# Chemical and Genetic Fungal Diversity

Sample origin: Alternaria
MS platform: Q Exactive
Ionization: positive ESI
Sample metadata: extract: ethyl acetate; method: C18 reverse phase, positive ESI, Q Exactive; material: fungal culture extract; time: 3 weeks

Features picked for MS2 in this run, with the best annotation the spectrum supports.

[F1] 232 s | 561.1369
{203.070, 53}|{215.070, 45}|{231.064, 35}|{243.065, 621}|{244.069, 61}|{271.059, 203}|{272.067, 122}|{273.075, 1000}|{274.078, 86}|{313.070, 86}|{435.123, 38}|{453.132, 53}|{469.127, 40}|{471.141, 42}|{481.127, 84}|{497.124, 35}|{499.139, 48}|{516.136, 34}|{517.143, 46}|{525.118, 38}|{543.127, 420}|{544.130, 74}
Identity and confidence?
Fragments: 543.127 C30H23O10+, 481.127 C29H21O7+, 313.070 C17H13O6+, 273.075 C15H13O5+, 271.059 C15H11O5+, 243.065 C14H11O4+. C30H25O11+; most likely C30H24O11 as [M+H]+. No structure assigned. Confidence 0.99.

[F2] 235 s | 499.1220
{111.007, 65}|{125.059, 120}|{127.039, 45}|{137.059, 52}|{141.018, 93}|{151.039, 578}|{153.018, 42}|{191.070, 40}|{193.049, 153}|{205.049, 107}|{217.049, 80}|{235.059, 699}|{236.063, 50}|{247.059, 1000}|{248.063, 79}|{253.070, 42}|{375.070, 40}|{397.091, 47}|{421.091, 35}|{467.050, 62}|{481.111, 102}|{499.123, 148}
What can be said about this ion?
Composition C25H23O11+; not identified further. Confidence 0.97.

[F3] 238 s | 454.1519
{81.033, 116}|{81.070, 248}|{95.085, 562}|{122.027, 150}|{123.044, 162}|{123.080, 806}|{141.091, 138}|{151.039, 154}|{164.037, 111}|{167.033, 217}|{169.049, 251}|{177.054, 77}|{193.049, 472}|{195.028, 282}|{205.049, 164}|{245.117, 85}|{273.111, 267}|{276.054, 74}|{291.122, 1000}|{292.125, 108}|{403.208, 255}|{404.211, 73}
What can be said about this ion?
C21H28NO8S+; most likely C21H27NO8S as [M+H]+. No structure assigned. Confidence 0.96.
Candidates for C21H27NO8S [M+H]+, with the chance of each: CC(=O)NC(CSC1CCCC(C)OC(=O)Cc2cc(O)cc(O)c2C(=O)C1)C(=O)O (in silico) 0.20 | none of these 0.80

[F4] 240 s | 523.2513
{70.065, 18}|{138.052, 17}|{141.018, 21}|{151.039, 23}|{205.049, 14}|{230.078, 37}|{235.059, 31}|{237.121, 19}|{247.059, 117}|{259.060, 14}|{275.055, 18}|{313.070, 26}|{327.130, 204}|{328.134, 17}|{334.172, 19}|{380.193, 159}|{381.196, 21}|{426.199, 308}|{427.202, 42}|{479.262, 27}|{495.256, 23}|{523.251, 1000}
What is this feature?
C26H36N4NaO6+; most likely C26H36N4O6 as [M+Na]+. No structure assigned. Confidence 0.99.

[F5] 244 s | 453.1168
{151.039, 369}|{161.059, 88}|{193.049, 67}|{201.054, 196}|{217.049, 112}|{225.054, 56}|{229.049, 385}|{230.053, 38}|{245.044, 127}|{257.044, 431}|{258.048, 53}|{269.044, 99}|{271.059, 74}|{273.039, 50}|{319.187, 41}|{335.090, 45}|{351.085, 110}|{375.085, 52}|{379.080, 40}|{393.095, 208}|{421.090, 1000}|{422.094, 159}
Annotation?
Main product ions: 421.090 C23H17O8+, 393.095 C22H17O7+, 257.044 C14H9O5+, 229.049 C13H9O4+, 201.054 C12H9O3+, 151.039 C8H7O3+. C24H21O9+; most likely C24H20O9 as [M+H]+. No structure assigned. Confidence 0.99.

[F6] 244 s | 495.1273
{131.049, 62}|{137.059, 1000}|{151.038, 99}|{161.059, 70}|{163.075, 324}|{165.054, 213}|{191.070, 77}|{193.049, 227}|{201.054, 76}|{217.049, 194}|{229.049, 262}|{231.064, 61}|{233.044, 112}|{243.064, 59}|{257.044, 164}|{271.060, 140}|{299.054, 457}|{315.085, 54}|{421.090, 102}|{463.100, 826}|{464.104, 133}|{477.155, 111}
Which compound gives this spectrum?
Fragment formulas: 463.100 C25H19O9+, 299.054 C16H11O6+, 137.059 C8H9O2+. C26H23O10+; most likely C26H22O10 as [M+H]+. No structure assigned. Confidence 0.95.

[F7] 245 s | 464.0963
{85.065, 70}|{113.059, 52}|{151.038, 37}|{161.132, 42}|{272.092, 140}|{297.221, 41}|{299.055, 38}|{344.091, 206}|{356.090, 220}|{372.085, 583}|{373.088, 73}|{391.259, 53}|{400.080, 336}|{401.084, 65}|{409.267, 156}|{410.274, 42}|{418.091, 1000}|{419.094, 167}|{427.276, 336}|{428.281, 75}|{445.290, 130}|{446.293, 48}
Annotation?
C24H18NO9+; most likely C24H17NO9 as [M+H]+. No structure assigned. Confidence 0.91.

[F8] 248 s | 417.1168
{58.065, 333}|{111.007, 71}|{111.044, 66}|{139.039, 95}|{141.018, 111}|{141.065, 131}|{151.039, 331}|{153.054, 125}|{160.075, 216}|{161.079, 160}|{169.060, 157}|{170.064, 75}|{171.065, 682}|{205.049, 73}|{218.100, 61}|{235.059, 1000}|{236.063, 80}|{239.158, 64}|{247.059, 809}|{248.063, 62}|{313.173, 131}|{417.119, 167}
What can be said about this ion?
C21H21O9+; most likely C21H20O9 as [M+H]+. No structure assigned. Confidence 0.96.

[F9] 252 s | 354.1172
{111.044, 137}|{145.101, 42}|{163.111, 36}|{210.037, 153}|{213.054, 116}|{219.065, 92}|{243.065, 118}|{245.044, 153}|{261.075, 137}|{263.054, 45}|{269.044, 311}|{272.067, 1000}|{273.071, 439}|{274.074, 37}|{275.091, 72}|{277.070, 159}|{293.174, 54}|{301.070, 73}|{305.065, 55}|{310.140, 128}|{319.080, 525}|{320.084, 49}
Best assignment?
C16H20NO8+; most likely C16H16O8 as [M+NH4]+. No structure assigned. Confidence 0.98.

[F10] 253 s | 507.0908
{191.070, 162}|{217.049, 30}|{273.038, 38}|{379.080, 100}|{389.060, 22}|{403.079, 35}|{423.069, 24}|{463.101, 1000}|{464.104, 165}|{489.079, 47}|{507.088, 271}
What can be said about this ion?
Best ion formula, uncertain: C26H19O11+. Confidence 0.68.

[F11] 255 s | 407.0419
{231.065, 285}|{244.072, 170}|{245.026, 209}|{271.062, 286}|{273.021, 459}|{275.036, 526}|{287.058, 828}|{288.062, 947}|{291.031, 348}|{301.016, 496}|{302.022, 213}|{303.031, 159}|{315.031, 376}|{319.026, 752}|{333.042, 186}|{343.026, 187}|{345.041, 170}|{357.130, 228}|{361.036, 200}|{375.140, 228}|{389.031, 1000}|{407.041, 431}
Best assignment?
Best ion formula, uncertain: C18H15O9S+. Confidence 0.77.

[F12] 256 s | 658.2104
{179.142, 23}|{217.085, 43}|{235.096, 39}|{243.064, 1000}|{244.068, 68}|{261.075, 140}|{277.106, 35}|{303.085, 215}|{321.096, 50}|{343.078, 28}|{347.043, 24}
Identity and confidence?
Composition C32H36NO14+; not identified further. Another ion of the same compound would help confirm this. Confidence 0.96.

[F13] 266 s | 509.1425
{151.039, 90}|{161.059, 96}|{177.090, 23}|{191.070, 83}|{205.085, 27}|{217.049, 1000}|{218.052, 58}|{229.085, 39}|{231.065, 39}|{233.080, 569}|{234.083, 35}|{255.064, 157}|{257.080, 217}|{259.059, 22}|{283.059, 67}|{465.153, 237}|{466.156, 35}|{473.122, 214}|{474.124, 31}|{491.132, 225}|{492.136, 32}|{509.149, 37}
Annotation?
Best ion formula, uncertain: C27H25O10+. Confidence 0.59.

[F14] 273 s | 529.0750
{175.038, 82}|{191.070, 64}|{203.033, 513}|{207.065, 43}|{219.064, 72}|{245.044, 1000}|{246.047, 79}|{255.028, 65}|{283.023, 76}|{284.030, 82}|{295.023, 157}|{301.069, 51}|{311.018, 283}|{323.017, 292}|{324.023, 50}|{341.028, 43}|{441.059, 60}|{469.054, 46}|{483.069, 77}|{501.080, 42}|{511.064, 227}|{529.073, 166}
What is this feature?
Composition C28H17O11+; not identified further. Confidence 0.98.

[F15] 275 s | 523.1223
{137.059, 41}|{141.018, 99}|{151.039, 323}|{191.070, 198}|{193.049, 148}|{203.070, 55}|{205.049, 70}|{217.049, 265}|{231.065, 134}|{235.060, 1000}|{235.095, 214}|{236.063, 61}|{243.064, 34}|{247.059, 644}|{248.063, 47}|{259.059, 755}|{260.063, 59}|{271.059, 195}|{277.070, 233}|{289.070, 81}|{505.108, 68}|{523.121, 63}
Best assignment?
C27H23O11+; most likely C27H22O11 as [M+H]+. No structure assigned. Confidence 0.94.

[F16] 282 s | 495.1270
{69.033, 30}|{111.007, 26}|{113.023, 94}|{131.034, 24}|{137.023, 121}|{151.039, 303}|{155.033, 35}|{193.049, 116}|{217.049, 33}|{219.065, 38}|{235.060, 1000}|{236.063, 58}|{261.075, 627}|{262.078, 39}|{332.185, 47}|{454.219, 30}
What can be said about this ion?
Main product ions: 261.075 C14H13O5+, 235.060 C12H11O5+. C26H23O10+; most likely C26H22O10 as [M+H]+. No structure assigned. Likely class: Phenols. Confidence 0.99.

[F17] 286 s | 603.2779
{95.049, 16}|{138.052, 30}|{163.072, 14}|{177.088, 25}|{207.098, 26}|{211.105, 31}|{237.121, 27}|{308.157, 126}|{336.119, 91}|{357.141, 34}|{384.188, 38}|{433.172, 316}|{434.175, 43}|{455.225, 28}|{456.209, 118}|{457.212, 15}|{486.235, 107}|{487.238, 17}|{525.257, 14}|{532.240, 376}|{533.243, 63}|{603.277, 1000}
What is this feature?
Unknown.

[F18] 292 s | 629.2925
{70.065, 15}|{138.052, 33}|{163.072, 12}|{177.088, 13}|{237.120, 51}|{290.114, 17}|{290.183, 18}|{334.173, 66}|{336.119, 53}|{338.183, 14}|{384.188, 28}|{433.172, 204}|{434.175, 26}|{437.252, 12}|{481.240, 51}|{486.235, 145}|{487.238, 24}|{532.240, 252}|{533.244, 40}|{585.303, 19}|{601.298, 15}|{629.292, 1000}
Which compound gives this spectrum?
Assigned ions: 532.240 C28H35N3NaO6+, 486.235 C27H33N3NaO4+. C33H42N4NaO7+; most likely C33H42N4O7 as [M+Na]+. No structure assigned. Confidence 0.99.

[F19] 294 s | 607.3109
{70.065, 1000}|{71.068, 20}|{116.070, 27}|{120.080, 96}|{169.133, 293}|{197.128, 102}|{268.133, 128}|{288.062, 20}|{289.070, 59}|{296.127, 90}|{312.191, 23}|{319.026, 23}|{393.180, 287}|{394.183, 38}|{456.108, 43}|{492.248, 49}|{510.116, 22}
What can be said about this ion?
C33H43N4O7+; most likely C33H42N4O7 as [M+H]+. No structure assigned. Another ion of the same compound would help confirm this. Confidence 0.91.

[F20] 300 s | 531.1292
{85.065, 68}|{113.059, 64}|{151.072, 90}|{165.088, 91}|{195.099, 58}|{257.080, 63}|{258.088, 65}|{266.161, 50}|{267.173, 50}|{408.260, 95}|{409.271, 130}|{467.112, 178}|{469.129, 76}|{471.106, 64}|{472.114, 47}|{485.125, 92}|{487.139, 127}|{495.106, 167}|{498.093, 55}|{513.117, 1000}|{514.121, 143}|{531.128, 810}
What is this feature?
C29H23O10+; most likely C29H22O10 as [M+H]+. No structure assigned. Confidence 0.98.
